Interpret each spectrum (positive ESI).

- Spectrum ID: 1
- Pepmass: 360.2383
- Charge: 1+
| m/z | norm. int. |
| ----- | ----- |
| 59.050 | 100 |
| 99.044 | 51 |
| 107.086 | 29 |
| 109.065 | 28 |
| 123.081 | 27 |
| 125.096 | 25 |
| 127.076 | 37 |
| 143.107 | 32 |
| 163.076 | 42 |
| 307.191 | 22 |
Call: Likely formula C18H30O6 ([M+NH4]+, ion C18H34NO6+). (p = 0.93). Observed at 189 s.

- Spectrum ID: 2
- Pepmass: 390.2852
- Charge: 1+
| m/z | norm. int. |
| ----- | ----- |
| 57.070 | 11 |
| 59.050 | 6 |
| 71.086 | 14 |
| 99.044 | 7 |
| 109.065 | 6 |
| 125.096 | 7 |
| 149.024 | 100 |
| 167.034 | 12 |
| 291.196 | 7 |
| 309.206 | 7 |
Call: The ion is C20H40NO6+. (p = 0.93). Observed at 192 s.

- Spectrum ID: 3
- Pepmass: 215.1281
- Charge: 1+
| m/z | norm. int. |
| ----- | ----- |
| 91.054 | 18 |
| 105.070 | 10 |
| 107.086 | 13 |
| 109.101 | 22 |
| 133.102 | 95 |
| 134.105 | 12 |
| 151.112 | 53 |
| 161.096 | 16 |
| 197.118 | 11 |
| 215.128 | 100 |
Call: The ion is C11H19O4+. (p = 1.00). Observed at 199 s.

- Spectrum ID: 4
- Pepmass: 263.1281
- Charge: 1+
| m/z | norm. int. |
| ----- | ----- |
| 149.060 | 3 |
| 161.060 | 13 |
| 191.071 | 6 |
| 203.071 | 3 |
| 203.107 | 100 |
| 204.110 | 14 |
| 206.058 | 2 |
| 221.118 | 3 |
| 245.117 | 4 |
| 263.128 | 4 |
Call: Assigned ions: 203.107 C13H15O2+, 161.060 C10H9O2+. The ion is C15H19O4+. (p = 1.00). Observed at 200 s.

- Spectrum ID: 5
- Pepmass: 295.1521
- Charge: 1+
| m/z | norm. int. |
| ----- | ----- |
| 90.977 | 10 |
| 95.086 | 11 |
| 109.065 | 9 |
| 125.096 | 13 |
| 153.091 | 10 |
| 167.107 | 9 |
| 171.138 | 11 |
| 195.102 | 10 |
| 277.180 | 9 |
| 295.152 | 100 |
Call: The ion is C14H24NaO5+. Another ion of the same compound would help confirm this. (p = 0.91). Observed at 201 s.

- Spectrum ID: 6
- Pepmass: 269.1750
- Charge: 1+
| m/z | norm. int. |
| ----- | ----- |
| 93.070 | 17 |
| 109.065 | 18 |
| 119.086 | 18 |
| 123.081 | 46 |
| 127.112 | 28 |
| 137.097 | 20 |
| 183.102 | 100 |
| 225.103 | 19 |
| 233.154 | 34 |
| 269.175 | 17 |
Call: The ion is C15H25O4+. (p = 1.00). Observed at 202 s.

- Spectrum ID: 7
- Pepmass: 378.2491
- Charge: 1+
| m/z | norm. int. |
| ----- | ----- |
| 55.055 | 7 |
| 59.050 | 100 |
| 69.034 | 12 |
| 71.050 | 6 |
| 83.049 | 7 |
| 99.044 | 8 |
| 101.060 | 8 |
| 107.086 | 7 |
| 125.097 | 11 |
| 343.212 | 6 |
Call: Likely formula C18H32O7 ([M+NH4]+, ion C18H36NO7+). (p = 0.96). Observed at 204 s.

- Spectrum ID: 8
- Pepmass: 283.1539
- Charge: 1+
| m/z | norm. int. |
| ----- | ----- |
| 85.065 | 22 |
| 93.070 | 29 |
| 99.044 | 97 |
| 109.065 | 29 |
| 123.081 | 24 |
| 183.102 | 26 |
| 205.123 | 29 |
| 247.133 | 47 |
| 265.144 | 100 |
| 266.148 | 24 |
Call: The ion is C15H23O5+. Another ion of the same compound would help confirm this. (p = 0.98). Observed at 205 s.

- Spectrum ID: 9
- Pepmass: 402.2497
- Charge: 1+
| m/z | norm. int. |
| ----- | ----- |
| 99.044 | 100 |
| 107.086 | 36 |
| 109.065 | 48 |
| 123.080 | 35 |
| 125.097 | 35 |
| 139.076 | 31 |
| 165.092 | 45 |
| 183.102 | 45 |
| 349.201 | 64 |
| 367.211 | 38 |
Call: Peaks explained: 349.201 C20H29O5+, 183.102 C10H15O3+, 109.065 C7H9O+, 99.044 C5H7O2+. Likely formula C20H32O7 ([M+NH4]+, ion C20H36NO7+). (p = 0.95). Observed at 208 s.

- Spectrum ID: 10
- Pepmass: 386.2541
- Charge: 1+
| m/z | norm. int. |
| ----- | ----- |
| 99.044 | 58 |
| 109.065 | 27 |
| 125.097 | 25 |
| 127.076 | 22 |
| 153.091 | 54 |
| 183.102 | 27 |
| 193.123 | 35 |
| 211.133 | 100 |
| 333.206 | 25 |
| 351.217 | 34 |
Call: Likely formula C20H32O6 ([M+NH4]+, ion C20H36NO6+). (p = 0.97). Observed at 208 s.

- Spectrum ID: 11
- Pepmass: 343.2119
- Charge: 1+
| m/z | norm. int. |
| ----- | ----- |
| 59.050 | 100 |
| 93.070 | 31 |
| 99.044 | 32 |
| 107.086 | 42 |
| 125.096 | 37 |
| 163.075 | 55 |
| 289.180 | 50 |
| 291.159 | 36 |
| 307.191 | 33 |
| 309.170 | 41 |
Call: Peaks explained: 289.180 C18H25O3+, 163.075 C10H11O2+, 107.086 C8H11+, 59.050 C3H7O+. Ion formula probably C18H31O6+. (p = 0.89). Observed at 209 s.

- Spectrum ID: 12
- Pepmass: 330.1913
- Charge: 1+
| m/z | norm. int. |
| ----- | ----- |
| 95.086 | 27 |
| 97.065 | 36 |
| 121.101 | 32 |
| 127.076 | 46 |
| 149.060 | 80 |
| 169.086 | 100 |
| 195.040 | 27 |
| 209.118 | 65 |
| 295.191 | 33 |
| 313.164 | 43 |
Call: Likely formula C16H24O6 ([M+NH4]+, ion C16H28NO6+). (p = 0.89). Observed at 211 s.

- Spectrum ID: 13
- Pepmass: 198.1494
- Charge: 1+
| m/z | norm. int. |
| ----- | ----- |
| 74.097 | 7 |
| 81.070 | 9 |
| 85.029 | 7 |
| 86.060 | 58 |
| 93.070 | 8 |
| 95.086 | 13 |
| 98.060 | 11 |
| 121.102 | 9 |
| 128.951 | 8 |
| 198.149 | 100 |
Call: The ion is C11H20NO2+. (p = 0.99). Observed at 215 s.

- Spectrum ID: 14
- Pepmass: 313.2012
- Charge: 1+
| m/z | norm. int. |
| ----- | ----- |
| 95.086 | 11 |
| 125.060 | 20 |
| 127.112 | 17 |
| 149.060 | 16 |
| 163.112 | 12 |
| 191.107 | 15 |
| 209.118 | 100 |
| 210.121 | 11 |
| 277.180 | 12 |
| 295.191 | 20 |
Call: Main product ions: 295.191 C17H27O4+, 277.180 C17H25O3+, 209.118 C12H17O3+, 149.060 C9H9O2+, 127.112 C8H15O+, 125.060 C7H9O2+. The ion is C17H29O5+. (p = 0.99). Observed at 218 s.

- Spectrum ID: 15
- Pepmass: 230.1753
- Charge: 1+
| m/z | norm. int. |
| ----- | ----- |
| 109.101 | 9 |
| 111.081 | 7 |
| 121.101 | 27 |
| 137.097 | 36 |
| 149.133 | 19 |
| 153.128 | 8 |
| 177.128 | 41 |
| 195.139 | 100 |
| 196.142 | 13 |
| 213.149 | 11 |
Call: Level 3: related to the [M+NH4]+ ion of 2-((1S)-1-Hydroxypentyl)-4-methoxy-2,3-dihydropyran-6-one, CCCCC(O)C1CC(OC)=CC(=O)O1, with +CH2 -O (-1.9793 Da). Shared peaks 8, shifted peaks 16. That gives C12H20O3 ([M+NH4]+). The formula is firmer than the structure. Observed at 219 s.

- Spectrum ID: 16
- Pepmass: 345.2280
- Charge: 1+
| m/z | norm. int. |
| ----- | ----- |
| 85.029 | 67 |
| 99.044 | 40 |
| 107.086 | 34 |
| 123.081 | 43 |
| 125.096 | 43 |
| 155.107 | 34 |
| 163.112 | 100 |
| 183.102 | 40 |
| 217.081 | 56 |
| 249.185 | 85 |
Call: The ion is C18H33O6+. (p = 0.94). Observed at 219 s.

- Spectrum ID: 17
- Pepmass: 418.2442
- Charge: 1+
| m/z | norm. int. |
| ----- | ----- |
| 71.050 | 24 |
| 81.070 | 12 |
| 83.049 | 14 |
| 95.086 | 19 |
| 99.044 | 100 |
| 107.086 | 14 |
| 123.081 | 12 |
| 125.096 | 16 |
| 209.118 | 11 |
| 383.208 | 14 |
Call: Likely formula C20H32O8 ([M+NH4]+, ion C20H36NO8+). (p = 0.91). Observed at 220 s.

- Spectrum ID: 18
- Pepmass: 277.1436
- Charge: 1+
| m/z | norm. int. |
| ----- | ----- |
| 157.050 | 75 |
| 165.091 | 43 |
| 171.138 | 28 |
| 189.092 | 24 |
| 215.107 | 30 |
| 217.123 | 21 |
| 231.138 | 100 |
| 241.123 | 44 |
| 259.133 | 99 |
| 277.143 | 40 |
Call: Likely formula C16H20O4 ([M+H]+, ion C16H21O4+). (p = 0.86). Observed at 224 s.
Structure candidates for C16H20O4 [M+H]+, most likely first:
  CC1=C(C)C(=O)C(CCC2(C)CCC(=O)O2)=C(C)C1=O: 0.08
  CC(=CCC1=C(C)C(=O)C(C)=C(C)C1=O)CCC(=O)O: 0.08
  not listed: 0.84

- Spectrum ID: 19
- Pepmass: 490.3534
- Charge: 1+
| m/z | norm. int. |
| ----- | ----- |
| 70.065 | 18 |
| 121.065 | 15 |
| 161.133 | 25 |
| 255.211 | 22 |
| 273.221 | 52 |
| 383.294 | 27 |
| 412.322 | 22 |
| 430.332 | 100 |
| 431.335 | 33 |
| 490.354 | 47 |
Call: Likely formula C29H47NO5 ([M+H]+, ion C29H48NO5+). Likely class: Steroids and steroid derivatives. (p = 0.93). Observed at 228 s.
Structure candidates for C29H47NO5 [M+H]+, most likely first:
  CC(=O)OC1CC(CO)CNC12OC1CC3C4CCC5CC(O)CCC5(C)C4CCC3(C)C1C2C (in silico): 0.10
  not listed: 0.90

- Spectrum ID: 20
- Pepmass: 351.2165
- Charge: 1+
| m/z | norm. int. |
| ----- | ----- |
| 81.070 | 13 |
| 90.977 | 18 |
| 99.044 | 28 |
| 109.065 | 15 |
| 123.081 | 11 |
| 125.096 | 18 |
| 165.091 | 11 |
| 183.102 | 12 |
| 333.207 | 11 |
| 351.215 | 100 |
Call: Fragments: 183.102 C10H15O3+, 125.096 C8H13O+, 123.081 C8H11O+, 109.065 C7H9O+, 99.044 C5H7O2+, 81.070 C6H9+. The ion is C20H31O5+. (p = 0.98). Observed at 229 s.

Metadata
Source: Homo sapiens
MS platform: Q Exactive
Study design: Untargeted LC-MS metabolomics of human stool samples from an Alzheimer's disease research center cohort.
Run details: material: stool
Title: U19 Stanford ADRC Samples
